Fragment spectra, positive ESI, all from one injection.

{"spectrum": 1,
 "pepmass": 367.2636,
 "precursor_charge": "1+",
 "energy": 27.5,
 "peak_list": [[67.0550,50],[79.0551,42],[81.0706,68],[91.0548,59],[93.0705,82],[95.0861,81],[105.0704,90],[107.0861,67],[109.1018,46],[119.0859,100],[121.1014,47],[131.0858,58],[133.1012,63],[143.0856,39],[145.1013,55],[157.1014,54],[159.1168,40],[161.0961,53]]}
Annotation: Ion formula C25H35O2+; adduct and structure open. Likely class: Prenol lipids. (p = 0.99).
Assigned peaks: m/z 161.0961 C11H13O+; m/z 159.1168 C12H15+; m/z 157.1014 C12H13+; m/z 145.1013 C11H13+; m/z 143.0856 C11H11+; m/z 133.1012 C10H13+; m/z 131.0858 C10H11+; m/z 121.1014 C9H13+; m/z 119.0859 C9H11+; m/z 109.1018 C8H13+; m/z 107.0861 C8H11+; m/z 105.0704 C8H9+; m/z 95.0861 C7H11+; m/z 93.0705 C7H9+; m/z 91.0548 C7H7+; m/z 81.0706 C6H9+; m/z 79.0551 C6H7+; m/z 67.0550 C5H7+

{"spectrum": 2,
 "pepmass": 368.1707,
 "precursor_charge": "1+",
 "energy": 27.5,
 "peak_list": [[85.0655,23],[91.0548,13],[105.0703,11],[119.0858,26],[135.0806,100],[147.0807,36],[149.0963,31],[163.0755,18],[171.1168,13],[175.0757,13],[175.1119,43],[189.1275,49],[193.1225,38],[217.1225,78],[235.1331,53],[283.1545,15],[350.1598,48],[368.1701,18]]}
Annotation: C18H26NO7+; most likely C18H25NO7 as [M+H]+. No structure assigned. (p = 0.84).
Assigned peaks: m/z 368.1701 precursor; m/z 283.1545 C15H23O5+ (C3H3NO2 lost); m/z 235.1331 C14H19O3+ (C4H7NO4 lost); m/z 217.1225 C14H17O2+ (C4H9NO5 lost); m/z 193.1225 C12H17O2+ (C6H9NO5 lost); m/z 189.1275 C13H17O+ (C5H9NO6 lost); m/z 175.1119 C12H15O+ (C6H11NO6 lost); m/z 175.0757 C11H11O2+ (C7H15NO5 lost); m/z 171.1168 C13H15+ (C5H11NO7 lost); m/z 163.0755 C10H11O2+; m/z 149.0963 C10H13O+; m/z 147.0807 C10H11O+; m/z 135.0806 C9H11O+; m/z 119.0858 C9H11+; m/z 105.0703 C8H9+; m/z 91.0548 C7H7+; m/z 85.0655 C5H9O+

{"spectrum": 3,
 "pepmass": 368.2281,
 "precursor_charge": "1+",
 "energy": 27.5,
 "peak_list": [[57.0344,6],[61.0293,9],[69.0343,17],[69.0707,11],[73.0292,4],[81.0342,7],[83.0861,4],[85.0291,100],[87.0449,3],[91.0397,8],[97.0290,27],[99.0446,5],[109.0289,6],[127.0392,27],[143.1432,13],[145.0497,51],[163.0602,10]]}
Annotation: C16H34NO8+; most likely C16H30O8 as [M+NH4]+. No structure assigned. Likely class: Fatty Acyls. (p = 0.99).
Assigned peaks: m/z 163.0602 C6H11O5+; m/z 145.0497 C6H9O4+; m/z 143.1432 C9H19O+; m/z 127.0392 C6H7O3+; m/z 109.0289 C6H5O2+; m/z 99.0446 C5H7O2+; m/z 97.0290 C5H5O2+; m/z 91.0397 C3H7O3+; m/z 85.0291 C4H5O2+; m/z 83.0861 C6H11+; m/z 81.0342 C5H5O+; m/z 69.0707 C5H9+; m/z 69.0343 C4H5O+; m/z 61.0293 C2H5O2+; m/z 57.0344 C3H5O+

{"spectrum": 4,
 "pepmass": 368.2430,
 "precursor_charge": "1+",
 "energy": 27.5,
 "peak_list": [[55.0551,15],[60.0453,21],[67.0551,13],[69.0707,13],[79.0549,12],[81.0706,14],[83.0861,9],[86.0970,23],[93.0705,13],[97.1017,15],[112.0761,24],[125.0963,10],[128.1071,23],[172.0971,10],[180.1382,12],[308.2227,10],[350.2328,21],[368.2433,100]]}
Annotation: Ion formula C20H34NO5+; adduct and structure open. (p = 0.98).
Assigned peaks: m/z 368.2433 precursor; m/z 350.2328 C20H32NO4+ (H2O lost); m/z 308.2227 C18H30NO3+ (C2H4O2 lost); m/z 180.1382 C11H18NO+ (C9H16O4 lost); m/z 172.0971 C8H14NO3+ (C12H20O2 lost); m/z 128.1071 C7H14NO+; m/z 125.0963 C8H13O+; m/z 112.0761 C6H10NO+; m/z 97.1017 C7H13+; m/z 93.0705 C7H9+; m/z 86.0970 C5H12N+; m/z 83.0861 C6H11+; m/z 81.0706 C6H9+; m/z 79.0549 C6H7+; m/z 69.0707 C5H9+; m/z 67.0551 C5H7+; m/z 60.0453 C2H6NO+; m/z 55.0551 C4H7+

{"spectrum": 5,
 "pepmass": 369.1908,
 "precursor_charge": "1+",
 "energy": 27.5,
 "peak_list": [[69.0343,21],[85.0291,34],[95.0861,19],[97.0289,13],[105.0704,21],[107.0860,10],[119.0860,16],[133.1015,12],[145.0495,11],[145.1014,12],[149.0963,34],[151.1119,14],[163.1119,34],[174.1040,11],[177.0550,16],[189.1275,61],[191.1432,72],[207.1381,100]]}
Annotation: Ion formula C19H29O7+; adduct and structure open. (p = 0.99).
Assigned peaks: m/z 207.1381 C13H19O2+ (C6H10O5 lost); m/z 191.1432 C13H19O+ (C6H10O6 lost); m/z 189.1275 C13H17O+ (C6H12O6 lost); m/z 177.0550 C10H9O3+ (C9H20O4 lost); m/z 174.1040 C12H14O+•; m/z 163.1119 C11H15O+; m/z 151.1119 C10H15O+; m/z 149.0963 C10H13O+; m/z 145.1014 C11H13+; m/z 145.0495 C6H9O4+; m/z 133.1015 C10H13+; m/z 119.0860 C9H11+; m/z 107.0860 C8H11+; m/z 105.0704 C8H9+; m/z 97.0289 C5H5O2+; m/z 95.0861 C7H11+; m/z 85.0291 C4H5O2+; m/z 69.0343 C4H5O+

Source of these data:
Organism listed for the study: Canna indica
MS platform: Q Exactive
Title: Reference metabolome of Canna indica, several tissues, redundant spectra removed
